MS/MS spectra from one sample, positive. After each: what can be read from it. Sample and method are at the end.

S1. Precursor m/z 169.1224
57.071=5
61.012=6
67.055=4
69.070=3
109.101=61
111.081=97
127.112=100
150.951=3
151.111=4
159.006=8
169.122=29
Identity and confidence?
Fragment formulas: 127.112 C8H15O+, 111.081 C7H11O+, 109.101 C8H13+. Ion formula C10H17O2+; adduct and structure open. Retention time: 100 s.

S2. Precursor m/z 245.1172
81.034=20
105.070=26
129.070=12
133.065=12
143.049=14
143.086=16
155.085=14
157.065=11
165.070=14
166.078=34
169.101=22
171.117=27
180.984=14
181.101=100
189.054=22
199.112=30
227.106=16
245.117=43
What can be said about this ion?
Peaks explained: 199.112 C14H15O+, 181.101 C14H13+, 171.117 C13H15+, 105.070 C8H9+. Ion formula C15H17O3+; adduct and structure open. Retention time: 127 s.

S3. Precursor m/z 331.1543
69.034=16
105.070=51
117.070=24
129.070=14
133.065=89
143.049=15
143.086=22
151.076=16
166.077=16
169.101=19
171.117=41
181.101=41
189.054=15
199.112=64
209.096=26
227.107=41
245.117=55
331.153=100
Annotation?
Main product ions: 245.117 C15H17O3+, 227.107 C15H15O2+, 199.112 C14H15O+, 171.117 C13H15+, 133.065 C9H9O+, 105.070 C8H9+. C19H23O5+; most likely C19H22O5 as [M+H]+. No structure assigned. Retention time: 128 s.
Possible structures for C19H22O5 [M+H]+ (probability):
  Aguerin B, C=C(C)C(=O)OC1CC(=C)C2CC(O)C(=C)C2C2OC(=O)C(=C)C12 0.06
  Helenalin methacrylate, C=C(C)C(=O)OC1C2C(=C)C(=O)OC2CC(C)C2C=CC(=O)C21C 0.05
  something else 0.89

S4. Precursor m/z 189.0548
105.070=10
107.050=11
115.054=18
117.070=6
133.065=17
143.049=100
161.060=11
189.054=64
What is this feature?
Fragments: 143.049 C10H7O+, 115.054 C9H7+. Ion formula C11H9O3+; adduct and structure open. Retention time: 128 s.

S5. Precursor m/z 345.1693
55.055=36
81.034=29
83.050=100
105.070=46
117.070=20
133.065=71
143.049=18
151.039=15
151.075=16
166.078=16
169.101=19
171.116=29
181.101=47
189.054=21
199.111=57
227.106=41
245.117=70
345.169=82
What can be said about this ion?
Fragment formulas: 245.117 C15H17O3+, 199.111 C14H15O+, 133.065 C9H9O+, 83.050 C5H7O+. C20H25O5+; most likely C20H24O5 as [M+H]+. No structure assigned. Retention time: 146 s.

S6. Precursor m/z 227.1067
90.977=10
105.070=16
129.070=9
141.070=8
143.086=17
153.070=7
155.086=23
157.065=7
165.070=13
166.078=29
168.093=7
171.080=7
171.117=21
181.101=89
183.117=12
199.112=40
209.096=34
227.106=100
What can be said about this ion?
Main product ions: 209.096 C15H13O+, 199.112 C14H15O+, 181.101 C14H13+. Ion formula C15H15O2+; adduct and structure open. Co-elutes with S5, which gives this ion as a fragment: possibly formed in the source. Retention time: 147 s.

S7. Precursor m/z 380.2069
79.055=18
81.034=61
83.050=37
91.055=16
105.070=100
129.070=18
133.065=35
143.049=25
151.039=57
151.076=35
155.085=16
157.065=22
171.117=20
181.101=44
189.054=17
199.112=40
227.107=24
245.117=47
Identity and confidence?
Main product ions: 105.070 C8H9+, 81.034 C5H5O+. C20H30NO6+; most likely C20H26O6 as [M+NH4]+. No structure assigned. Class: Prenol lipids. Retention time: 147 s.

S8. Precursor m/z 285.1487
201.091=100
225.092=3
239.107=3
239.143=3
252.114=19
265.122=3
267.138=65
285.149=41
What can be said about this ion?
C18H21O3+; most likely C18H20O3 as [M+H]+. No structure assigned. Retention time: 163 s.

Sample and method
Organism or sample type: Antidesma acidum
MS platform: Q Exactive
Method: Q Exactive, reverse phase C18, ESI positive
Extract: ethyl acetate (100%)
Material: leaves
Study: sdiv ecometabolomics toydataset
Tags: ecometabolomics
